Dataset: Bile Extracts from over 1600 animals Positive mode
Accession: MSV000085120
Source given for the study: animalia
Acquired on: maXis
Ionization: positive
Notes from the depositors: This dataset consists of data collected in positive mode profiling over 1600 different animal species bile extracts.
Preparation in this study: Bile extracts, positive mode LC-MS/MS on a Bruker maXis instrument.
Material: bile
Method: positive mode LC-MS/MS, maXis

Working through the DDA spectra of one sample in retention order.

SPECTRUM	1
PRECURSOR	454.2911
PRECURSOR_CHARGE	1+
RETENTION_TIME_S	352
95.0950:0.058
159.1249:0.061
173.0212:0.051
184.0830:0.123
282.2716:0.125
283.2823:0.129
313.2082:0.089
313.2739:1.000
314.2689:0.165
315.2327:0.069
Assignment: Fragments are those of a lysophosphatidylethanolamine. Mass fits LPE 16:0, C21H44NO7P, as [M+H]+. Branching and the place of the chain on the backbone are not determined.
Peak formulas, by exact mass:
- 173.0212 = C3H10O6P+
- 313.2739 = C19H37O3+ loss of C2H8NO4P
- 314.2689 = C18H36NO3+ loss of C3H9O4P

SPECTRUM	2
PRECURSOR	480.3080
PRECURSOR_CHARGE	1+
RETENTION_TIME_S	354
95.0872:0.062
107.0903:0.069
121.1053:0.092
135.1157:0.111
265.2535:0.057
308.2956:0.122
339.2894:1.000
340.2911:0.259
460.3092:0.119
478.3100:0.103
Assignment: [M+H]+ of LPE 18:1, C23H46NO7P (rule-based lipid annotation). The chain is known only by its carbons and double bonds.
Peak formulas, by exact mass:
- 135.1157 = C10H15+
- 265.2535 = C18H33O+
- 308.2956 = C20H38NO+ loss of C3H9O6P
- 339.2894 = C21H39O3+ loss of C2H8NO4P

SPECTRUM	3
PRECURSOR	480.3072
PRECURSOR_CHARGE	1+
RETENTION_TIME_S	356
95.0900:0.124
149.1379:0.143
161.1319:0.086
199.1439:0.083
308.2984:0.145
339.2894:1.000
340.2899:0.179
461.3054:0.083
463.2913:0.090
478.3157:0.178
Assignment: [M+H]+ of LPE 18:1, C23H46NO7P (rule-based lipid annotation). The chain is known only by its carbons and double bonds.
Peak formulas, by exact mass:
- 161.1319 = C12H17+
- 339.2894 = C21H39O3+ loss of C2H8NO4P

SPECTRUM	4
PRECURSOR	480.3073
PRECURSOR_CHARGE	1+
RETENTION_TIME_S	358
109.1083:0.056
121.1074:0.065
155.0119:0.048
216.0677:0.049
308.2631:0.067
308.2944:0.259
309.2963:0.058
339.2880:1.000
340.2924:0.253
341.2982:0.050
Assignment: lysophosphatidylethanolamine; LPE 18:1; C23H46NO7P; [M+H]+.
Peak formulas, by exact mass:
- 308.2944 = C20H38NO+ loss of C3H9O6P
- 339.2880 = C21H39O3+ loss of C2H8NO4P

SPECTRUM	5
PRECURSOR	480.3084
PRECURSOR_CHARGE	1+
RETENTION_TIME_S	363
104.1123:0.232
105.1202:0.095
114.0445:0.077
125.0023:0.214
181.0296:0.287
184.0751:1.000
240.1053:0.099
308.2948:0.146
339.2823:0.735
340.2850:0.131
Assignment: Composition C23H47NO7P+; not identified further. Likely class: Glycerophospholipids.
Peak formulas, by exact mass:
- 184.0751 = C12H10NO+
- 308.2948 = C20H38NO+ loss of C3H9O6P

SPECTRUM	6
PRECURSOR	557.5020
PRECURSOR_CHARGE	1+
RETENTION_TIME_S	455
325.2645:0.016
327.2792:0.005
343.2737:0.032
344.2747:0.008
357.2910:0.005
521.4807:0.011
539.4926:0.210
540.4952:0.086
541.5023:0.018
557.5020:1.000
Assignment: Ion C36H65N2O2+; neutral C36H64N2O2, RDBE 6; structure open.
Peak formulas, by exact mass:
- 343.2737 = C22H35N2O+
- 521.4807 = C36H61N2+ loss of 2 H2O
- 539.4926 = C36H63N2O+ loss of H2O
- 557.5020 = precursor

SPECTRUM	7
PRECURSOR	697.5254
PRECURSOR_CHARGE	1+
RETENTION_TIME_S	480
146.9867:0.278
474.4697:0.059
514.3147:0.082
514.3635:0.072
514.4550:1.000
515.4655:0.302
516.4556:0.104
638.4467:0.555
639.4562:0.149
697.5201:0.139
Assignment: Likely formula C37H75N2O6P ([M+Na]+, ion C37H75N2NaO6P+).
Peak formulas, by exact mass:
- 474.4697 = C32H60NO+
- 638.4467 = C34H66NNaO6P+ loss of C3H9N
- 697.5201 = precursor

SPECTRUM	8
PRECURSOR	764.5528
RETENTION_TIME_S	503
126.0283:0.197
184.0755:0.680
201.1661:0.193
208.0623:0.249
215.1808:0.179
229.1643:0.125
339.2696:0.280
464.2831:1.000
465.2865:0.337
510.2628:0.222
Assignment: No annotation.

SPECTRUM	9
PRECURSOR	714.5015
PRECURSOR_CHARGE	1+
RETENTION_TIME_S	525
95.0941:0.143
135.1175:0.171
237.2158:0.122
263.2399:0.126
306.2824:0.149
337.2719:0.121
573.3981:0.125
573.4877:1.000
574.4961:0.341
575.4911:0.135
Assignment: Composition C39H73NO8P+; not identified further. Likely class: Glycerophospholipids.
Peak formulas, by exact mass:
- 135.1175 = C10H15+
- 337.2719 = C21H37O3+
- 573.4877 = C37H65O4+ loss of C2H8NO4P
- 574.4961 = C33H69NO4P+ loss of C6H4O4
